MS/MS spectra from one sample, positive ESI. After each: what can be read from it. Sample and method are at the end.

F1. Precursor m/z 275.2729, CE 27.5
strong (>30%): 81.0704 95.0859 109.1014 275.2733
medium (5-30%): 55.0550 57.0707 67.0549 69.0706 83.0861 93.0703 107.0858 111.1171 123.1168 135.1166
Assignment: The ion is C20H35+. (p = 1.00).
Peak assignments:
  55.0550 = C4H7+
  57.0707 = C4H9+
  67.0549 = C5H7+
  69.0706 = C5H9+
  81.0704 = C6H9+
  83.0861 = C6H11+
  93.0703 = C7H9+
  95.0859 = C7H11+
  107.0858 = C8H11+
  109.1014 = C8H13+
  111.1171 = C8H15+
  123.1168 = C9H15+
  135.1166 = C10H15+
  275.2733 = precursor

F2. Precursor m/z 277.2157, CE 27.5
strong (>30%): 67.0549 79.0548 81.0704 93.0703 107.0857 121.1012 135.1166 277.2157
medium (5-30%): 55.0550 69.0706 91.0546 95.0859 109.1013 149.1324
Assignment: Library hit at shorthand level: FA 18:3;O | C18H30O3 | [M+H-H2O]+. Only the carbons, unsaturation and extra oxygens of the chain are known. Compound class: fatty acid.
Peak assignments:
  55.0550 = C4H7+
  67.0549 = C5H7+
  69.0706 = C5H9+
  79.0548 = C6H7+
  81.0704 = C6H9+
  91.0546 = C7H7+
  93.0703 = C7H9+
  95.0859 = C7H11+
  107.0857 = C8H11+
  109.1013 = C8H13+
  121.1012 = C9H13+
  135.1166 = C10H15+
  149.1324 = C11H17+
  277.2157 = precursor

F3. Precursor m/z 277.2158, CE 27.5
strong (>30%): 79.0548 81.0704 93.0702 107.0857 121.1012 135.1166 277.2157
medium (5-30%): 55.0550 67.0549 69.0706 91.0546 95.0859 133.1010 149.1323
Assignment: [M+H-H2O]+ of FA 18:3;O, C18H30O3; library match, given at the level the spectrum supports. Class: fatty acid.
Peak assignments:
  55.0550 = C4H7+
  67.0549 = C5H7+
  69.0706 = C5H9+
  79.0548 = C6H7+
  81.0704 = C6H9+
  91.0546 = C7H7+
  93.0702 = C7H9+
  95.0859 = C7H11+
  107.0857 = C8H11+
  121.1012 = C9H13+
  133.1010 = C10H13+
  135.1166 = C10H15+
  149.1323 = C11H17+
  277.2157 = precursor

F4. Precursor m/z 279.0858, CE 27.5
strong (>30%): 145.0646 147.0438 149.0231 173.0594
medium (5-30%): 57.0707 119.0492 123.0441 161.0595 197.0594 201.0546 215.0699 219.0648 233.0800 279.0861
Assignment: The ion is C14H15O6+. (p = 0.99).
Peak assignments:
  57.0707 = C4H9+
  119.0492 = C8H7O+
  123.0441 = C7H7O2+
  145.0646 = C10H9O+
  147.0438 = C9H7O2+
  149.0231 = C8H5O3+
  161.0595 = C10H9O2+
  173.0594 = C11H9O2+
  197.0594 = C13H9O2+ loss of CH6O4
  201.0546 = C12H9O3+ loss of C2H6O3
  215.0699 = C13H11O3+ loss of CH2O2 + H2O
  219.0648 = C12H11O4+ loss of C2H4O2
  279.0861 = precursor

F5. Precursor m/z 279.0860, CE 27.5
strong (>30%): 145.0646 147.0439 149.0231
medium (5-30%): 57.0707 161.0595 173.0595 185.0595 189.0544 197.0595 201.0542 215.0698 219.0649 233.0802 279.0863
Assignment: The ion is C14H15O6+. (p = 0.99).
Peak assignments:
  57.0707 = C4H9+
  145.0646 = C10H9O+
  147.0439 = C9H7O2+
  149.0231 = C8H5O3+
  161.0595 = C10H9O2+
  173.0595 = C11H9O2+
  185.0595 = C12H9O2+ loss of C2H6O4
  189.0544 = C11H9O3+ loss of C3H6O3
  197.0595 = C13H9O2+ loss of CH6O4
  201.0542 = C12H9O3+ loss of C2H6O3
  215.0698 = C13H11O3+ loss of CH2O2 + H2O
  219.0649 = C12H11O4+ loss of C2H4O2
  233.0802 = C13H13O4+ loss of CH2O2
  279.0863 = precursor

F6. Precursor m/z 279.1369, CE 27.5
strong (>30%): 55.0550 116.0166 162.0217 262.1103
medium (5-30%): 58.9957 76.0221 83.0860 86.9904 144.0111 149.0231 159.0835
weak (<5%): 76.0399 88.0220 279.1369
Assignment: The ion is C11H23N2O4S+. Likely class: Carboxylic acids and derivatives. (p = 0.99).
Peak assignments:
  55.0550 = C4H7+
  58.9957 = C2H3S+
  76.0221 = C2H6NS+
  83.0860 = C6H11+
  86.9904 = C3H3OS+
  116.0166 = C4H6NOS+
  144.0111 = C5H6NO2S+
  149.0231 = C8H5O3+
  159.0835 = C8H15OS+
  162.0217 = C5H8NO3S+
  262.1103 = C11H20NO4S+ loss of NH3
  279.1369 = precursor

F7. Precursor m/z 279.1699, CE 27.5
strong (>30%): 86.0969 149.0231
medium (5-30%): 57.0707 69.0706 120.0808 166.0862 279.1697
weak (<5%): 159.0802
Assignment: Ion C15H23N2O3+, likely [M+H]+ of C15H22N2O3; structure open. Likely class: Carboxylic acids and derivatives. (p = 0.99).
Peak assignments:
  57.0707 = C4H9+
  69.0706 = C5H9+
  86.0969 = C5H12N+
  120.0808 = C8H10N+
  149.0231 = C8H5O3+
  166.0862 = C9H12NO2+
  279.1697 = precursor
Ranked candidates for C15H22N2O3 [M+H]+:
  H-Ile-Phe, CCC(C)C(N)C(=O)NC(Cc1ccccc1)C(=O)O: 0.17
  H-Leu-Phe-OH, CC(C)CC(N)C(=O)NC(Cc1ccccc1)C(=O)O: 0.06
  not listed: 0.77

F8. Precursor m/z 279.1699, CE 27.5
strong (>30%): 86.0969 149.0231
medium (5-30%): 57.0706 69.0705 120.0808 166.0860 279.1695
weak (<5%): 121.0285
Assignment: Ion C15H23N2O3+, likely [M+H]+ of C15H22N2O3; structure open. Likely class: Carboxylic acids and derivatives. (p = 0.99).
Peak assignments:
  57.0706 = C4H9+
  69.0705 = C5H9+
  86.0969 = C5H12N+
  120.0808 = C8H10N+
  149.0231 = C8H5O3+
  166.0860 = C9H12NO2+
  279.1695 = precursor
Ranked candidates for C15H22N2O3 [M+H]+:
  H-Ile-Phe, CCC(C)C(N)C(=O)NC(Cc1ccccc1)C(=O)O: 0.17
  H-Leu-Phe-OH, CC(C)CC(N)C(=O)NC(Cc1ccccc1)C(=O)O: 0.06
  not listed: 0.77

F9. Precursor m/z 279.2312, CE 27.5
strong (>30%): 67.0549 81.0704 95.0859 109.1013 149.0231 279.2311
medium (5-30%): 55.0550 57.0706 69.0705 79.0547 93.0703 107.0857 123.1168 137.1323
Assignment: The ion is C18H31O2+. Likely class: Fatty Acyls. (p = 1.00).
Peak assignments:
  55.0550 = C4H7+
  57.0706 = C4H9+
  67.0549 = C5H7+
  69.0705 = C5H9+
  79.0547 = C6H7+
  81.0704 = C6H9+
  93.0703 = C7H9+
  95.0859 = C7H11+
  107.0857 = C8H11+
  109.1013 = C8H13+
  123.1168 = C9H15+
  137.1323 = C10H17+
  279.2311 = precursor

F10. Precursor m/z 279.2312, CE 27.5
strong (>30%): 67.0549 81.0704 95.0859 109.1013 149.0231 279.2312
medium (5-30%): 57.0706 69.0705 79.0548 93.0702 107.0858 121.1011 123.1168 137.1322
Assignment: The ion is C18H31O2+. Likely class: Fatty Acyls. (p = 1.00).
Peak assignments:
  57.0706 = C4H9+
  67.0549 = C5H7+
  69.0705 = C5H9+
  79.0548 = C6H7+
  81.0704 = C6H9+
  93.0702 = C7H9+
  95.0859 = C7H11+
  107.0858 = C8H11+
  109.1013 = C8H13+
  121.1011 = C9H13+
  123.1168 = C9H15+
  137.1322 = C10H17+
  279.2312 = precursor

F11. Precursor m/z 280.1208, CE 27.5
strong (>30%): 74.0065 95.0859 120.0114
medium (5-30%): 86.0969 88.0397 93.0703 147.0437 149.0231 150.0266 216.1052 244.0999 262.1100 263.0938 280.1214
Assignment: Ion C11H22NO5S+, likely [M+H]+ of C11H21NO5S; structure open. Likely class: Carboxylic acids and derivatives. (p = 0.96).
Peak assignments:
  74.0065 = C2H4NS+
  86.0969 = C5H12N+
  88.0397 = C3H6NO2+
  93.0703 = C7H9+
  95.0859 = C7H11+
  120.0114 = C3H6NO2S+
  147.0437 = C9H7O2+
  149.0231 = C8H5O3+
  216.1052 = C10H18NO2S+ loss of CH2O2 + H2O
  244.0999 = C11H18NO3S+ loss of 2 H2O
  262.1100 = C11H20NO4S+ loss of H2O
  280.1214 = precursor
Ranked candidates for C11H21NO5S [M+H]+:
  CCCCCC(O)C(SCC(N)C(=O)O)C(=O)O (in silico): 0.15
  not listed: 0.85

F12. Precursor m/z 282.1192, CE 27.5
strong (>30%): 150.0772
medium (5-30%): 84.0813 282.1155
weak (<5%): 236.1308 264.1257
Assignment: The ion is C11H16N5O4+. (p = 0.99).
Peak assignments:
  84.0813 = C5H10N+
  150.0772 = C6H8N5+

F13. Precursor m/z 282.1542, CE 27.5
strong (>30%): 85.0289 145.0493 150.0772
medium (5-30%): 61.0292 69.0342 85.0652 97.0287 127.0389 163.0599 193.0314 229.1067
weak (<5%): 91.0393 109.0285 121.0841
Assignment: The ion is C11H24NO7+. (p = 0.99).
Peak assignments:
  61.0292 = C2H5O2+
  69.0342 = C4H5O+
  85.0289 = C4H5O2+
  85.0652 = C5H9O+
  91.0393 = C3H7O3+
  97.0287 = C5H5O2+
  109.0285 = C6H5O2+
  127.0389 = C6H7O3+
  145.0493 = C6H9O4+
  150.0772 = C5H12NO4+
  163.0599 = C6H11O5+
  229.1067 = C11H17O5+ loss of 2 H2O + NH3

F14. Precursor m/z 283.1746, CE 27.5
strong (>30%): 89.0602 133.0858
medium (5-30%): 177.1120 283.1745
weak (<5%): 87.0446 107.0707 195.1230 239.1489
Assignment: C12H26O7, seen as [M+H]+. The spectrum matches Hexaethylene glycol, OCCOCCOCCOCCOCCOCCO (MSI level 2). Belongs to Organic oxygen compounds / Organooxygen compounds. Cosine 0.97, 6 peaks.
Peak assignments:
  87.0446 = C4H7O2+
  89.0602 = C4H9O2+ (piece *CCOCCO)
  133.0858 = C6H13O3+ (piece *CCOCCOCCO)
  177.1120 = C8H17O4+ (piece *CCOCCOCCOCCO)
  195.1230 = C8H19O5+ (piece *OCCOCCOCCOCCO)
  239.1489 = C10H23O6+ loss of C2H4O
  283.1745 = precursor

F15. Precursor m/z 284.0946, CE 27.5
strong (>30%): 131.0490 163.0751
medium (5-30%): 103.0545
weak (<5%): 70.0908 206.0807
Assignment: The ion is C13H18NO4S+. Likely class: Carboxylic acids and derivatives. (p = 1.00).
Peak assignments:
  103.0545 = C8H7+
  131.0490 = C9H7O+
  163.0751 = C10H11O2+

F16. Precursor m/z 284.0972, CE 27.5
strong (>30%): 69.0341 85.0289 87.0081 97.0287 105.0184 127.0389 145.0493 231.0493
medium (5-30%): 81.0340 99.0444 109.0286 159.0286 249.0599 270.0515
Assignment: Ion C9H18NO9+, likely [M+NH4]+ of C9H14O9; structure open. (p = 0.97).
Peak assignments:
  69.0341 = C4H5O+
  81.0340 = C5H5O+
  85.0289 = C4H5O2+
  87.0081 = C3H3O3+
  97.0287 = C5H5O2+
  99.0444 = C5H7O2+
  105.0184 = C3H5O4+
  109.0286 = C6H5O2+
  127.0389 = C6H7O3+
  145.0493 = C6H9O4+
  159.0286 = C6H7O5+
  231.0493 = C9H11O7+ loss of 2 H2O + NH3
  249.0599 = C9H13O8+ loss of H2O + NH3
Ranked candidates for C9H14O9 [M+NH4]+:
  O=C(O)CC(=O)OCC1OC(O)C(O)C(O)C1O: 0.38
  not listed: 0.62

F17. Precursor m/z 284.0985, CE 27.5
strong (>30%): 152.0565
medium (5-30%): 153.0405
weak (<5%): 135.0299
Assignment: Ion C10H14N5O5+, likely [M+H]+ of C10H13N5O5; structure open. Likely class: Purine nucleosides. (p = 1.00).
Peak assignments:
  152.0565 = C5H6N5O+
  153.0405 = C5H5N4O2+
Ranked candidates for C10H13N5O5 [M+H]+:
  Guanosine, Nc1nc2c(ncn2C2OC(CO)C(O)C2O)c(=O)[nH]1: 0.43
  not listed: 0.57

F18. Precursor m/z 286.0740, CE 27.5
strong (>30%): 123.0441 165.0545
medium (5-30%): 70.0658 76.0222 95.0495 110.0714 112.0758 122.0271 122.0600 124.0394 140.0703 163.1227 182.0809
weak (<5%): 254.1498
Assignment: Ion C12H16NO5S+, likely [M+H]+ of C12H15NO5S; structure open. Likely class: Carboxylic acids and derivatives. (p = 0.94).
Peak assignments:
  70.0658 = C4H8N+
  76.0222 = C2H6NS+
  95.0495 = C6H7O+
  112.0758 = C6H10NO+
  122.0271 = C3H8NO2S+
  122.0600 = C7H8NO+
  123.0441 = C7H7O2+
  124.0394 = C6H6NO2+
  140.0703 = C7H10NO2+
  165.0545 = C9H9O3+
  182.0809 = C9H12NO3+
Ranked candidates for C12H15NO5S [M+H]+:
  O=C(O)C(CS)NC(Cc1ccc(O)cc1)C(=O)O: 0.13
  NC(CSC(CC(=O)O)c1ccc(O)cc1)C(=O)O (in silico): 0.13
  not listed: 0.74

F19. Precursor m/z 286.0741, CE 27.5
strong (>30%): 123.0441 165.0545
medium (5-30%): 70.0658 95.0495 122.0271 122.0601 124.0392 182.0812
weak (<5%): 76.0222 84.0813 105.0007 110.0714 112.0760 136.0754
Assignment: Ion C12H16NO5S+, likely [M+H]+ of C12H15NO5S; structure open. Likely class: Carboxylic acids and derivatives. (p = 0.96).
Peak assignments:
  70.0658 = C4H8N+
  76.0222 = C2H6NS+
  84.0813 = C5H10N+
  95.0495 = C6H7O+
  122.0271 = C3H8NO2S+
  122.0601 = C7H8NO+
  123.0441 = C7H7O2+
  124.0392 = C6H6NO2+
  165.0545 = C9H9O3+
  182.0812 = C9H12NO3+
Ranked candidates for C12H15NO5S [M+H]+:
  O=C(O)C(CS)NC(Cc1ccc(O)cc1)C(=O)O: 0.13
  NC(CSC(CC(=O)O)c1ccc(O)cc1)C(=O)O (in silico): 0.13
  not listed: 0.74

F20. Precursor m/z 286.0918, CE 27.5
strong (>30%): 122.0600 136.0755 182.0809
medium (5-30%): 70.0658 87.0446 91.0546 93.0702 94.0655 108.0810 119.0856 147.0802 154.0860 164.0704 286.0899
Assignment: The ion is C12H16NO7+. (p = 0.94).
Peak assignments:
  70.0658 = C4H8N+
  87.0446 = C4H7O2+
  91.0546 = C7H7+
  93.0702 = C7H9+
  94.0655 = C6H8N+
  108.0810 = C7H10N+
  119.0856 = C9H11+
  122.0600 = C7H8NO+
  136.0755 = C8H10NO+
  147.0802 = C10H11O+
  154.0860 = C8H12NO2+
  164.0704 = C9H10NO2+
  182.0809 = C9H12NO3+
  286.0899 = precursor

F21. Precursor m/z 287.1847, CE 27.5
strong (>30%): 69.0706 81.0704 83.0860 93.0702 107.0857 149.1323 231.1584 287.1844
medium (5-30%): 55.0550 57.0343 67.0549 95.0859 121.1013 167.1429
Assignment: The ion is C15H27O5+. (p = 0.99).
Peak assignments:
  55.0550 = C4H7+
  57.0343 = C3H5O+
  67.0549 = C5H7+
  69.0706 = C5H9+
  81.0704 = C6H9+
  83.0860 = C6H11+
  93.0702 = C7H9+
  95.0859 = C7H11+
  107.0857 = C8H11+
  121.1013 = C9H13+
  149.1323 = C11H17+
  167.1429 = C11H19O+
  231.1584 = C12H23O4+ loss of C3H4O
  287.1844 = precursor

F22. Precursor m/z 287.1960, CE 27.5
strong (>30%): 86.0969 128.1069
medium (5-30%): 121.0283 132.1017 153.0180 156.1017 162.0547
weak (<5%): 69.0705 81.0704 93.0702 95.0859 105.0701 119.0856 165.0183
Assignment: Ion C14H27N2O4+, likely [M+H]+ of C14H26N2O4; structure open. Likely class: Carboxylic acids and derivatives. (p = 0.94).
Peak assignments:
  81.0704 = C6H9+
  86.0969 = C5H12N+
  121.0283 = C7H5O2+
  128.1069 = C7H14NO+
  132.1017 = C6H14NO2+
  153.0180 = C7H5O4+
  156.1017 = C8H14NO2+

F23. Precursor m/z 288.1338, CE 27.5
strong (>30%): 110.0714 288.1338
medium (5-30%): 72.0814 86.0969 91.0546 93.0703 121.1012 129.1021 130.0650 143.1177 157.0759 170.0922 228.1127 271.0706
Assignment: The ion is C15H18N3O3+. Likely class: Carboxylic acids and derivatives. (p = 0.98).
Peak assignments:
  72.0814 = C4H10N+
  86.0969 = C5H12N+
  91.0546 = C7H7+
  93.0703 = C7H9+
  110.0714 = C5H8N3+
  121.1012 = C9H13+
  129.1021 = C6H13N2O+
  130.0650 = C9H8N+
  157.0759 = C10H9N2+
  170.0922 = C7H12N3O2+
  228.1127 = C13H14N3O+ loss of C2H4O2
  288.1338 = precursor

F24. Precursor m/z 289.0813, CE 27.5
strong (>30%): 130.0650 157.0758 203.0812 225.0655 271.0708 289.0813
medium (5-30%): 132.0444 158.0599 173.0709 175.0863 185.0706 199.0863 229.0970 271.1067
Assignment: The ion is C14H13N2O5+. (p = 0.97).
Peak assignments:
  130.0650 = C9H8N+
  132.0444 = C8H6NO+
  157.0758 = C10H9N2+
  158.0599 = C10H8NO+
  173.0709 = C10H9N2O+
  175.0863 = C10H11N2O+
  185.0706 = C11H9N2O+
  199.0863 = C12H11N2O+ loss of C2H2O4
  203.0812 = C11H11N2O2+ loss of C3H2O3
  225.0655 = C13H9N2O2+ loss of CH2O2 + H2O
  271.0708 = C14H11N2O4+ loss of H2O
  289.0813 = precursor

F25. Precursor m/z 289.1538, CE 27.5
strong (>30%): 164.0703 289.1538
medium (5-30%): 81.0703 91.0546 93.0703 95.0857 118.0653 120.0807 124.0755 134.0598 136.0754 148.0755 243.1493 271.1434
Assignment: The ion is C16H21N2O3+. (p = 0.99).
Peak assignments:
  81.0703 = C6H9+
  91.0546 = C7H7+
  93.0703 = C7H9+
  95.0857 = C7H11+
  118.0653 = C8H8N+
  120.0807 = C8H10N+
  124.0755 = C7H10NO+
  134.0598 = C8H8NO+
  136.0754 = C8H10NO+
  148.0755 = C9H10NO+
  164.0703 = C9H10NO2+
  243.1493 = C15H19N2O+ loss of CH2O2
  271.1434 = C16H19N2O2+ loss of H2O
  289.1538 = precursor

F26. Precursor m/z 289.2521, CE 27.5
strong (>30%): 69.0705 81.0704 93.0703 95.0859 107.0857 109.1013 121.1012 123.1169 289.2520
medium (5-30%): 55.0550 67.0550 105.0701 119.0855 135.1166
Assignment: The ion is C20H33O+. (p = 1.00).
Peak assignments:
  55.0550 = C4H7+
  67.0550 = C5H7+
  69.0705 = C5H9+
  81.0704 = C6H9+
  93.0703 = C7H9+
  95.0859 = C7H11+
  105.0701 = C8H9+
  107.0857 = C8H11+
  109.1013 = C8H13+
  119.0855 = C9H11+
  121.1012 = C9H13+
  123.1169 = C9H15+
  135.1166 = C10H15+
  289.2520 = precursor

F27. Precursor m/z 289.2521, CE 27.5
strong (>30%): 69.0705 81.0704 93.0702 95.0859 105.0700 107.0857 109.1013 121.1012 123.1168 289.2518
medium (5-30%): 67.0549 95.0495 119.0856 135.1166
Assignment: The ion is C20H33O+. (p = 1.00).
Peak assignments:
  67.0549 = C5H7+
  69.0705 = C5H9+
  81.0704 = C6H9+
  93.0702 = C7H9+
  95.0495 = C6H7O+
  95.0859 = C7H11+
  105.0700 = C8H9+
  107.0857 = C8H11+
  109.1013 = C8H13+
  119.0856 = C9H11+
  121.1012 = C9H13+
  123.1168 = C9H15+
  135.1166 = C10H15+
  289.2518 = precursor

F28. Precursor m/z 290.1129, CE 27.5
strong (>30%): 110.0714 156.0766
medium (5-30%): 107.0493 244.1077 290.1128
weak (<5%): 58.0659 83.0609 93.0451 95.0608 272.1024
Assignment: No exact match. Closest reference: a known compound, O=C(Cc1ccccc1)NC(Cc1cnc[nH]1)C(=O)O ([M+H]+ 274.1186), shifted by +15.9949 (+O). That gives C14H15N3O4 ([M+H]+). Reads as an extra oxygen (hydroxylated or oxidized form). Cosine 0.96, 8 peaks.
Peak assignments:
  83.0609 = C4H7N2+
  93.0451 = C5H5N2+
  95.0608 = C5H7N2+
  107.0493 = C7H7O+
  110.0714 = C5H8N3+
  156.0766 = C6H10N3O2+
  244.1077 = C13H14N3O2+ loss of CH2O2
  272.1024 = C14H14N3O3+ loss of H2O
  290.1128 = precursor

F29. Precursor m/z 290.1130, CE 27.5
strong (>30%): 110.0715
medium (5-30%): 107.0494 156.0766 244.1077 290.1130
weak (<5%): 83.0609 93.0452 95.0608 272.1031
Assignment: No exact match. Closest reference: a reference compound, O=C(Cc1ccccc1)NC(Cc1cnc[nH]1)C(=O)O ([M+H]+ 274.1186), shifted by +15.9949 (+O). That gives C14H15N3O4 ([M+H]+). Likely change: an extra oxygen (hydroxylated or oxidized form). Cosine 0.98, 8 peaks.
Peak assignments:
  83.0609 = C4H7N2+
  93.0452 = C5H5N2+
  95.0608 = C5H7N2+
  107.0494 = C7H7O+
  110.0715 = C5H8N3+
  156.0766 = C6H10N3O2+
  244.1077 = C13H14N3O2+ loss of CH2O2
  272.1031 = C14H14N3O3+ loss of H2O
  290.1130 = precursor

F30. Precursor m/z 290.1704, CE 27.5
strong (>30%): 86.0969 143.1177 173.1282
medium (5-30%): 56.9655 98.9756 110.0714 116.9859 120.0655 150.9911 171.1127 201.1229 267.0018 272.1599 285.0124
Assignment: Ion C12H24N3O5+, likely [M+H]+ of C12H23N3O5; structure open. (p = 0.92).
Peak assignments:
  86.0969 = C5H12N+
  110.0714 = C5H8N3+
  120.0655 = C4H10NO3+
  143.1177 = C7H15N2O+
  171.1127 = C8H15N2O2+
  173.1282 = C8H17N2O2+
  201.1229 = C9H17N2O3+ loss of C3H7NO2
  272.1599 = C12H22N3O4+ loss of H2O
Ranked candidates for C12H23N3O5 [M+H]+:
  Leu-Ser-Ala, CC(C)CC(N)C(=O)NC(CO)C(=O)NC(C)C(=O)O: 0.08
  Ser-Leu-Ala, CC(C)CC(NC(=O)C(N)CO)C(=O)NC(C)C(=O)O: 0.07
  Gly-Leu-Thr, CC(C)CC(NC(=O)CN)C(=O)NC(C(=O)O)C(C)O: 0.06
  not listed: 0.79

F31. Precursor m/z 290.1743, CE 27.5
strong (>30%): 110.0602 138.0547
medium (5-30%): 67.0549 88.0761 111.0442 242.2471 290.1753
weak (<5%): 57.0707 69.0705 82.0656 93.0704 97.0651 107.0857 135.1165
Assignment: The ion is C17H24NO3+. (p = 1.00).
Peak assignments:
  67.0549 = C5H7+
  88.0761 = C4H10NO+
  110.0602 = C6H8NO+
  111.0442 = C6H7O2+
  135.1165 = C10H15+
  138.0547 = C7H8NO2+
  290.1753 = precursor

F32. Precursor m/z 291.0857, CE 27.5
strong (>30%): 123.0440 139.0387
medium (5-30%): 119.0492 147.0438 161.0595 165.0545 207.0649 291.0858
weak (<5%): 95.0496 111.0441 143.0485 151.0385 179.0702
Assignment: [M+H]+ of epicatechin (C15H14O6); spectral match. Oc1cc(O)c2c(c1)OC(c1ccc(O)c(O)c1)C(O)C2 Ambiguous: 3`,4,4`,5,7-Pentahydroxyflavan (Oc1cc(O)c2c(c1)OC(c1ccc(O)c(O)c1)CC2O) fits too. Compound class: Phenylpropanoids and polyketides > Flavonoids.
Peak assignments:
  95.0496 = C6H7O+
  111.0441 = C6H7O2+
  119.0492 = C8H7O+
  123.0440 = C7H7O2+
  139.0387 = C7H7O3+
  143.0485 = C10H7O+
  147.0438 = C9H7O2+
  151.0385 = C8H7O3+
  161.0595 = C10H9O2+
  165.0545 = C9H9O3+
  179.0702 = C10H11O3+
  207.0649 = C11H11O4+ loss of C4H4O2
  291.0858 = precursor

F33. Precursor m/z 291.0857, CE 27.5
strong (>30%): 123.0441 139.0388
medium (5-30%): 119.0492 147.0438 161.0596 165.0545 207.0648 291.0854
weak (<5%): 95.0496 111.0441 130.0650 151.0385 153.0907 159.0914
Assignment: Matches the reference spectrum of epicatechin. Formula C15H14O6, ion [M+H]+, structure Oc1cc(O)c2c(c1)OC(c1ccc(O)c(O)c1)C(O)C2. Ambiguous: 3`,4,4`,5,7-Pentahydroxyflavan (Oc1cc(O)c2c(c1)OC(c1ccc(O)c(O)c1)CC2O) fits too. Belongs to Phenylpropanoids and polyketides / Flavonoids.
Peak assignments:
  95.0496 = C6H7O+
  111.0441 = C6H7O2+
  119.0492 = C8H7O+
  123.0441 = C7H7O2+
  139.0388 = C7H7O3+
  147.0438 = C9H7O2+
  151.0385 = C8H7O3+
  161.0596 = C10H9O2+
  165.0545 = C9H9O3+
  207.0648 = C11H11O4+ loss of C4H4O2
  291.0854 = precursor

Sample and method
Species named by the depositors: Pithecellobium dulce
Mass spectrometer: Q Exactive
Study: Reference metabolome of Pithecellobium dulce, several tissues, redundant spectra removed
